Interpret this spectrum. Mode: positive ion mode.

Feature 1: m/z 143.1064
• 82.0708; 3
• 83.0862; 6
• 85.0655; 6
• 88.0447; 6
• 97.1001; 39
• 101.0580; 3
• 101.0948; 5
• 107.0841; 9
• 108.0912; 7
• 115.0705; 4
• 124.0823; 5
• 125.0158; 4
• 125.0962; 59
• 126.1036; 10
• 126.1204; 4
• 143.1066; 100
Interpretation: Composition C8H15O2+; not identified further. Retention 3.3 min.
Assigned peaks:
m/z 83.0862 C6H11+
m/z 85.0655 C5H9O+
m/z 97.1001 C7H13+
m/z 101.0580 C5H9O2+
m/z 101.0948 C6H13O+
m/z 107.0841 C8H11+
m/z 125.0962 C8H13O+
m/z 143.1066 C8H15O2+ (precursor)

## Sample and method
Acquired on: maXis
Study design: Healthy volunteers wore silver-threaded (X-Static) and non-silver T-shirts in alternating phases over about 11 weeks. Skin swabs from armpits, chest and back, plus shirt swabs, were profiled by LC-MS/MS to see how silver clothing changes skin chemistry and microbiome.
Sample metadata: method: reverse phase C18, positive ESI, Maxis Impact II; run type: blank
Project: Lululemon clothes study
